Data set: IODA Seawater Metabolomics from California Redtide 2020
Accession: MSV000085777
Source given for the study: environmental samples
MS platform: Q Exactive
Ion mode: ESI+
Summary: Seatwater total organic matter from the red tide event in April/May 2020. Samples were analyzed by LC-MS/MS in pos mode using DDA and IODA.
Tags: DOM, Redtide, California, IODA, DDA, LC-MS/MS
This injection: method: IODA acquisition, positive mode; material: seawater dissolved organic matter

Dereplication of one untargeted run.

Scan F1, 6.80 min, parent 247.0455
247.0456:100[C10H15O3S2+ precursor] 232.0222:49[C9H12O3S2+•] 230.0429:29[C10H14O2S2+•] 229.1219:7 229.0854:4 216.9987:12[C8H9O3S2+ loss of C2H6] 215.0194:46[C9H11O2S2+ loss of CH4O] 214.0116:13[C9H10O2S2+•] 201.1272:6 187.1118:8 184.0553:18[C9H12O2S+•] 181.0317:6[C9H9O2S+ loss of CH6OS] 173.0963:3 169.0317:14[C8H9O2S+ loss of C2H6OS] 159.1167:3 145.1011:4 124.0871:8 119.0858:4[C9H11+] 109.0288:6[C6H5O2+] 105.0703:3[C8H9+] 93.0704:3[C7H9+] 91.0547:3[C7H7+]
Which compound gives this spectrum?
C10H15O3S2+; most likely C10H14O3S2 as [M+H]+. No structure assigned. (p = 0.95).
Candidates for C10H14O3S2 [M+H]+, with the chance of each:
  COc1cc([S+](C)[O-])c(OC)cc1SC (in silico): 16%
  not listed: 84%

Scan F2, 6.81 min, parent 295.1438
295.1471:25[C18H19N2O2+ precursor] 277.1359:15 259.1330:4 231.1380:5 177.1024:36[C10H13N2O+] 160.0757:85[C10H10NO+] 159.0918:52[C10H11N2+] 151.0757:4[C9H11O2+] 144.0808:100[C10H10N+] 132.0809:9[C9H10N+] 107.0859:4[C8H11+] 107.0495:5[C7H7O+] 105.0703:4[C8H9+] 91.0547:25[C7H7+] 84.0450:4[C4H6NO+] 81.0705:5[C6H9+]
Which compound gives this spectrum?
C18H19N2O2+; most likely C18H18N2O2 as [M+H]+. No structure assigned. (p = 0.98)

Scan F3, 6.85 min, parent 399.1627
399.1630:100[C17H28NaO9+ precursor] 313.1256:18[C13H22NaO7+ loss of C4H6O2] 295.1152:15[C13H20NaO6+] 281.0990:8[C12H18NaO6+] 227.0888:18[C9H16NaO5+] 215.1794:6 213.0732:12[C8H14NaO5+] 209.0784:9[C9H14NaO4+] 195.0629:10[C8H12NaO4+] 145.1011:6 135.1170:6[C10H15+] 133.1013:13 131.0856:6 121.1014:12[C9H13+] 119.0858:7[C9H11+] 107.0859:8[C8H11+] 97.0653:8[C6H9O+] 95.0860:6[C7H11+] 93.0704:8[C7H9+] 91.0547:7[C7H7+] 81.0705:7[C6H9+] 79.0548:6[C6H7+]
Identity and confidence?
C17H28NaO9+; most likely C17H28O9 as [M+Na]+. No structure assigned. Likely class: Carboxylic acids and derivatives. (p = 0.95).
Candidates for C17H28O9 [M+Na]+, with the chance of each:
  COC(=O)CC(C)OC(=O)CC(C)OC(=O)CC(C)OC(=O)CC(C)O (in silico): 10%
  not listed: 90%

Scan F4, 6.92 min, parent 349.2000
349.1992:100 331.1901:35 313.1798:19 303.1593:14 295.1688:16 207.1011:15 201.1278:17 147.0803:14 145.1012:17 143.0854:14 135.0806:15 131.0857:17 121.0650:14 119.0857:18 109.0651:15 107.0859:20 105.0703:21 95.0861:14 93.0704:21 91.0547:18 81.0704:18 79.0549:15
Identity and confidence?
Unassigned.

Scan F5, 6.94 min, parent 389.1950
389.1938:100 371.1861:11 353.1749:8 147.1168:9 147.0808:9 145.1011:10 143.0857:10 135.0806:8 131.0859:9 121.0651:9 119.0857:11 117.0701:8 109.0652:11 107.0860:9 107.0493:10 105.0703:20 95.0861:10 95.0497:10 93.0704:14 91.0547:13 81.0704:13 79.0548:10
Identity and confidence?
Unknown.

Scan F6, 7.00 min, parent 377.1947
377.1940:100[C21H29O6+ precursor] 359.1851:10[C21H27O5+ loss of H2O] 149.0959:10[C10H13O+] 147.0807:8[C10H11O+] 145.1010:9 135.0805:8[C9H11O+] 133.1014:10 131.0856:11 121.0652:9[C8H9O+] 119.0858:14[C9H11+] 117.0702:9[C9H9+] 109.0652:12[C7H9O+] 107.0858:10[C8H11+] 105.0703:11[C8H9+] 95.0859:10[C7H11+] 95.0496:10[C6H7O+] 93.0705:11[C7H9+] 91.0548:10[C7H7+] 87.0447:13[C4H7O2+] 83.0498:15[C5H7O+] 81.0705:15[C6H9+] 79.0548:10[C6H7+]
Identity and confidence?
Composition C21H29O6+; not identified further. (p = 0.99)

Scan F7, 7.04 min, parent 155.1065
155.1067:38[C9H15O2+ precursor] 137.0961:22[C9H13O+ loss of H2O] 113.0600:8[C6H9O2+ loss of C3H6] 109.1015:100[C8H13+ loss of CH2O2] 95.0860:7[C7H11+ loss of C2H4O2] 95.0496:5[C6H7O+ loss of C3H8O] 81.0705:9[C6H9+ loss of C3H6O2]
What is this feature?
C9H15O2+; most likely C9H14O2 as [M+H]+. No structure assigned. (p = 0.97).
Candidates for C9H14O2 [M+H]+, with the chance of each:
  2-nonen-4-olide, CCCCCC1C=CC(=O)O1: 43%
  2-butan-2-yl-2,3-dihydropyran-6-one, CCC(C)C1CC=CC(=O)O1: 5%
  2-butyl-3-methyl-2H-furan-5-one, CCCCC1OC(=O)C=C1C: 3%
  not listed: 49%

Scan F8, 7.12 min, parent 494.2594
494.2632:14[C22H40NO11+ precursor] 440.3707:14 363.1640:16[C16H27O9+] 345.1530:19 323.1026:20 313.1177:15 277.1276:27[C12H21O7+] 259.1176:64[C12H19O6+] 241.1068:11[C12H17O5+] 191.0914:23[C8H15O5+] 178.0497:31[C9H8NO3+] 173.0809:35[C8H13O4+] 155.0703:100[C8H11O3+] 119.0859:9[C9H11+] 109.0655:9[C7H9O+] 107.0860:10[C8H11+] 105.0704:11[C8H9+] 105.0551:9[C4H9O3+] 95.0497:10[C6H7O+] 87.0446:46[C4H7O2+] 86.0970:17 81.0706:10[C6H9+]
Annotation?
Composition C22H40NO11+; not identified further. (p = 0.94)

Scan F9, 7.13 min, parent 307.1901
307.1900:100[C18H27O4+ precursor] 289.1799:71[C18H25O3+ loss of H2O] 289.1436:40 271.1694:48[C18H23O2+ loss of 2 H2O] 231.1378:42[C15H19O2+ loss of C3H8O2] 219.1378:30[C14H19O2+ loss of C4H8O2] 201.1272:34[C14H17O+] 187.1483:31[C14H19+] 151.0754:47[C9H11O2+] 145.1011:49 133.1013:32 131.0858:37 119.0859:46[C9H11+] 109.0652:38[C7H9O+] 107.0860:38[C8H11+] 105.0704:35[C8H9+] 99.0445:38[C5H7O2+] 95.0860:38[C7H11+] 95.0496:37[C6H7O+] 93.0704:41[C7H9+] 91.0547:33[C7H7+] 81.0705:58[C6H9+]
Identity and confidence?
Composition C18H27O4+; not identified further. (p = 0.99)

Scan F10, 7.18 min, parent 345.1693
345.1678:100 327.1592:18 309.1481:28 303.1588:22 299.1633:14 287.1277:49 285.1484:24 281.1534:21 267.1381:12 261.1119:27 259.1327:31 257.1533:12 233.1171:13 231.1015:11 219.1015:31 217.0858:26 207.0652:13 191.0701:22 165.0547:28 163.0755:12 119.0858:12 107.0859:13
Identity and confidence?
Unknown.

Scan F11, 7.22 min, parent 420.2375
420.2410:100[C23H34NO6+ precursor] 402.2289:19[C23H32NO5+ loss of H2O] 384.1778:11 362.1960:71[C20H28NO5+ loss of C3H6O] 344.1876:14 286.1800:14[C18H24NO2+] 268.1694:32[C18H22NO+] 190.1223:10[C12H16NO+] 162.1279:11[C11H16N+] 158.0962:13[C11H12N+] 150.0914:17[C9H12NO+] 135.0805:10[C9H11O+] 133.0649:9[C9H9O+] 131.0858:10 120.0812:16[C8H10N+] 117.0701:9[C9H9+] 109.0650:11[C7H9O+] 107.0858:8[C8H11+] 105.0704:15[C8H9+] 95.0860:10[C7H11+] 93.0704:13[C7H9+] 91.0547:39[C7H7+]
Best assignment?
C23H34NO6+; most likely C23H33NO6 as [M+H]+. No structure assigned. (p = 0.88)

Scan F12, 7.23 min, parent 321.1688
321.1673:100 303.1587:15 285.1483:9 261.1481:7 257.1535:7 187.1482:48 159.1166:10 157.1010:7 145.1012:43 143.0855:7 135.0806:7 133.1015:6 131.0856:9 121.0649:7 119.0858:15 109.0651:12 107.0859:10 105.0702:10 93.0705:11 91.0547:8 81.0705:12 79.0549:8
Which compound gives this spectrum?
No confident match or formula.

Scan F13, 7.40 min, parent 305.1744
305.1741:100[C18H25O4+ precursor] 287.1646:54[C18H23O3+ loss of H2O] 269.1531:25[C18H21O2+ loss of 2 H2O] 269.0920:21 247.1328:22[C15H19O3+ loss of C3H6O] 245.1530:21[C16H21O2+ loss of C2H4O2] 229.1217:22[C15H17O2+ loss of C3H8O2] 201.1275:24[C14H17O+] 173.0960:24[C12H13O+] 145.1013:23 143.0856:20[C11H11+] 133.1013:19 131.0857:22 119.0859:22[C9H11+] 109.0651:39[C7H9O+] 107.0859:25[C8H11+] 105.0703:24[C8H9+] 95.0497:23[C6H7O+] 93.0704:24[C7H9+] 91.0547:25[C7H7+] 81.0705:41[C6H9+] 79.0549:21[C6H7+]
What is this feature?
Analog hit: Dihydroartemisinin | CC1CCC2C(C)C(O)OC3OC4(C)CCC1C32OO4 | [M+H-2H2O]+ | delta +56.0262 | +C3H4O. 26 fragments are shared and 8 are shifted. Ion formula C18H25O4+. The link is tentative.

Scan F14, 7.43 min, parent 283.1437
283.1457:7[C17H19N2O2+ precursor] 190.0862:77[C11H12NO2+ loss of C6H7N] 148.0757:100[C9H10NO+] 136.0757:13[C8H10NO+] 130.0652:36[C9H8N+] 120.0810:29[C8H10N+] 106.0655:5[C7H8N+] 91.0548:15[C7H7+]
Which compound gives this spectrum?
C17H19N2O2+; most likely C17H18N2O2 as [M+H]+. No structure assigned. (p = 0.98).
Candidates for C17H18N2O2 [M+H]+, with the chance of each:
  N-phenyl-3-[(2-phenylacetyl)amino]propanamide, O=C(Cc1ccccc1)NCCC(=O)Nc1ccccc1: 6%
  Nc1ccccc1C(=O)CCNC(=O)Cc1ccccc1 (in silico): 4%
  not listed: 90%

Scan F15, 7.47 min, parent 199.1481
199.1482:52[C15H19+ precursor] 184.1248:13[C14H16+•] 171.1169:51[C13H15+ loss of C2H4] 170.1091:8 157.1012:100[C12H13+ loss of C3H6] 156.0934:13[C12H12+•] 143.0856:15[C11H11+ loss of C4H8] 142.0777:14[C11H10+•] 121.1014:4[C9H13+ loss of C6H6] 119.0858:9[C9H11+ loss of C6H8] 79.0549:6[C6H7+]
Annotation?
Composition C15H19+; not identified further. (p = 1.00)

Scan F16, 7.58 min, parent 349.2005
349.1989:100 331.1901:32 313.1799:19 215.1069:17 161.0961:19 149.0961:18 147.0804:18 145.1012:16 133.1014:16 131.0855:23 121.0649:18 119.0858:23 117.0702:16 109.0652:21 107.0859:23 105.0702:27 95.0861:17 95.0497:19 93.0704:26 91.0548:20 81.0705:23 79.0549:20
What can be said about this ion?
No confident match or formula.

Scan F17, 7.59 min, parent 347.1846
347.1838:100[C20H27O5+ precursor] 329.1748:20[C20H25O4+ loss of H2O] 311.1644:14[C20H23O3+ loss of 2 H2O] 159.1172:10[C12H15+] 157.1013:13[C12H13+] 147.0805:12[C10H11O+] 145.1011:15 143.0857:11[C11H11+] 133.1012:17 131.0857:12 121.1014:12[C9H13+] 121.0653:11[C8H9O+] 119.0858:14[C9H11+] 109.0652:15[C7H9O+] 107.0860:15[C8H11+] 105.0703:17[C8H9+] 95.0861:12[C7H11+] 95.0495:11[C6H7O+] 93.0704:19[C7H9+] 91.0547:15[C7H7+] 81.0705:19[C6H9+] 79.0549:16[C6H7+]
Best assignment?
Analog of 5-[2-(furan-3-yl)ethyl]-8a-(hydroxymethyl)-5,6-dimethyl-3,4,4a,6,7,8-hexahydronaphthalene-1-carboxylic acid (CC1CCC2(CO)C(C(=O)O)=CCCC2C1(C)CCc1ccoc1); mass difference +13.9793, +O -H2. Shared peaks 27, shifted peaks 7. Formula C20H26O5, [M+H]+. The formula is firmer than the structure.

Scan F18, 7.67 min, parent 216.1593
216.1597:20[C11H22NO3+ precursor] 198.1485:6[C11H20NO2+ loss of H2O] 156.1383:100[C9H18NO+ loss of C2H4O2] 100.0762:10[C5H10NO+]
What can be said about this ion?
C11H22NO3+; most likely C11H21NO3 as [M+H]+. No structure assigned. (p = 0.91)

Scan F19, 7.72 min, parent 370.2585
189.1274:36[C13H17O+] 183.1167:36[C14H15+] 171.1167:40[C13H15+] 161.0961:74[C11H13O+] 157.1012:43[C12H13+] 147.1166:44[C11H15+] 145.1011:47 143.0855:56[C11H11+] 139.0753:83[C8H11O2+] 133.1012:100 131.0856:73 129.0700:52[C10H9+] 119.0857:67[C9H11+] 117.0701:82[C9H9+] 111.0807:40[C7H11O+] 107.0858:48[C8H11+] 105.0702:68[C8H9+] 95.0859:41[C7H11+] 93.0703:76[C7H9+] 91.0547:96[C7H7+] 81.0705:55[C6H9+] 79.0548:54[C6H7+]
What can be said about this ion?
Level 3: related to the [M+NH4]+ ion of 7-hydroxy-1,4a-dimethyl-9-oxo-7-propan-2-yl-2,3,4,4b,5,6,10,10a-octahydrophenanthrene-1-carboxylic acid, CC(C)C1(O)C=C2C(=O)CC3C(C)(C(=O)O)CCCC3(C)C2CC1, with +H2O (+18.0106 Da). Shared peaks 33, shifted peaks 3. Ion formula C20H36NO5+. Treat the relationship as a lead only.

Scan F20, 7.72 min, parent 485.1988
485.1992:100[C21H34NaO11+ precursor] 399.1624:12[C17H28NaO9+ loss of C4H6O2] 385.1463:4[C16H26NaO9+] 381.1518:18[C17H26NaO8+] 313.1255:16[C13H22NaO7+] 299.1098:13[C12H20NaO7+] 295.1150:34[C13H20NaO6+] 281.0993:14[C12H18NaO6+] 227.0887:6[C9H16NaO5+] 213.0732:15[C8H14NaO5+] 209.0783:18[C9H14NaO4+] 195.0627:16[C8H12NaO4+] 127.0366:2[C4H8NaO3+]
Which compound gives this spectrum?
C21H34NaO11+; most likely C21H34O11 as [M+Na]+. No structure assigned. Likely class: Carboxylic acids and derivatives. (p = 1.00).
Candidates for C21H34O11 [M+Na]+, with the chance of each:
  COC(=O)CC(C)OC(=O)CC(C)OC(=O)CC(C)OC(=O)CC(C)OC(=O)CC(C)O (in silico): 20%
  not listed: 80%

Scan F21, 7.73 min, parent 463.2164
463.2186:49[C21H35O11+ precursor] 191.0913:11[C8H15O5+] 173.0812:20[C8H13O4+] 169.0861:19[C9H13O3+] 155.0704:59[C8H11O3+] 143.0858:9[C11H11+] 135.0804:10[C9H11O+] 131.0856:11 121.0647:9[C8H9O+] 119.0857:10[C9H11+] 109.0652:13[C7H9O+] 107.0862:12[C8H11+] 105.0702:14[C8H9+] 105.0550:14[C4H9O3+] 101.0602:42[C5H9O2+] 95.0860:11[C7H11+] 93.0703:17[C7H9+] 91.0546:13[C7H7+] 87.0446:83[C4H7O2+] 83.0497:100[C5H7O+] 81.0705:11[C6H9+] 79.0548:10[C6H7+]
What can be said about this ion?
C21H35O11+; most likely C21H34O11 as [M+H]+. No structure assigned. Likely class: Carboxylic acids and derivatives. (p = 0.93)

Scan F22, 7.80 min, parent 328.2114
293.1745:10[C17H25O4+ loss of H2O + NH3] 283.1539:33[C15H23O5+ loss of C2H7N] 228.0789:5 223.1328:100[C13H19O3+] 208.0967:9 205.1224:40 187.1118:8 181.1224:24[C11H17O2+] 165.0911:6[C10H13O2+] 149.0598:17[C9H9O2+] 145.1010:11 141.0544:11[C7H9O3+] 139.1118:6[C9H15O+] 139.0753:9[C8H11O2+] 125.0963:66[C8H13O+] 123.0681:15 122.0603:36 121.1015:6[C9H13+] 107.0859:29[C8H11+] 94.0657:7 85.0290:13[C4H5O2+] 83.0860:8[C6H11+]
Best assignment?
Composition C17H30NO5+; not identified further. (p = 0.93)

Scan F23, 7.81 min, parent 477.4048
477.4049:100[C29H53N2O3+ precursor] 459.3947:50[C29H51N2O2+ loss of H2O] 441.3837:29[C29H49N2O+ loss of 2 H2O] 147.1172:4[C11H15+] 147.0804:4[C10H11O+] 145.1017:4 143.0856:4[C11H11+] 133.1013:5 131.0855:4 119.0855:5[C9H11+] 117.0699:4[C9H9+] 107.0858:5[C8H11+] 105.0702:4[C8H9+] 103.1237:6[C5H15N2+] 95.0860:5[C7H11+] 95.0495:4[C6H7O+] 93.0705:6[C7H9+] 91.0547:4[C7H7+] 86.0970:28[C5H12N+] 84.0813:4[C5H10N+] 81.0706:6[C6H9+] 79.0548:4[C6H7+]
What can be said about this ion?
C29H53N2O3+; most likely C29H52N2O3 as [M+H]+. No structure assigned. Likely class: Steroids and steroid derivatives. (p = 0.92).
Candidates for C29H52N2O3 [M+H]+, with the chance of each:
  CC(CCC(=O)NCCCCCN)C1CCC2C3CC(O)C4CC(O)CCC4(C)C3CCC12C (in silico): 19%
  not listed: 81%

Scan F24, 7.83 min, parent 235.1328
235.1322:100[C14H19O3+ precursor] 217.1224:68[C14H17O2+ loss of H2O] 199.1118:27[C14H15O+ loss of 2 H2O] 189.1273:43[C13H17O+ loss of CH2O2] 175.1118:49[C12H15O+ loss of C2H4O2] 171.1168:70[C13H15+ loss of CH2O2 + H2O] 161.0961:25[C11H13O+ loss of C3H6O2] 157.1012:39[C12H13+ loss of C2H6O3] 151.0753:27 147.1167:21[C11H15+ loss of C3H4O3] 143.0855:41[C11H11+ loss of C3H8O3] 133.1012:36 131.0857:40 129.0700:30[C10H9+] 119.0858:42[C9H11+] 117.0702:22[C9H9+] 105.0703:36[C8H9+] 95.0496:22[C6H7O+] 93.0704:36[C7H9+] 91.0548:31[C7H7+] 81.0705:24[C6H9+] 79.0548:22[C6H7+]
Identity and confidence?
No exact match. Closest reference: Damsin, C=C1C(=O)OC2C1CCC(C)C1CCC(=O)C12C ([M+H]+ 249.1485), shifted by -14.0157 (-CH2). (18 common, 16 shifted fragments) Formula C14H18O3, [M+H]+. Probably one CH2 fewer (demethylated form or lower homolog); the site is not known. The scaffold is a hypothesis.

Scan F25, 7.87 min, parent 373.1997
373.1991:100[C22H29O5+ precursor] 355.1900:9[C22H27O4+ loss of H2O] 159.0804:9[C11H11O+] 149.0959:9[C10H13O+] 147.0806:10[C10H11O+] 145.1013:10 143.0855:10[C11H11+] 135.0804:9[C9H11O+] 133.1013:9 131.0857:12 129.0699:9[C10H9+] 119.0859:12[C9H11+] 117.0702:12[C9H9+] 109.0651:16[C7H9O+] 107.0860:14[C8H11+] 105.0703:13[C8H9+] 95.0859:10[C7H11+] 95.0496:10[C6H7O+] 93.0704:14[C7H9+] 91.0547:13[C7H7+] 81.0705:12[C6H9+] 79.0548:15[C6H7+]
What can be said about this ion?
Composition C22H29O5+; not identified further. (p = 1.00)
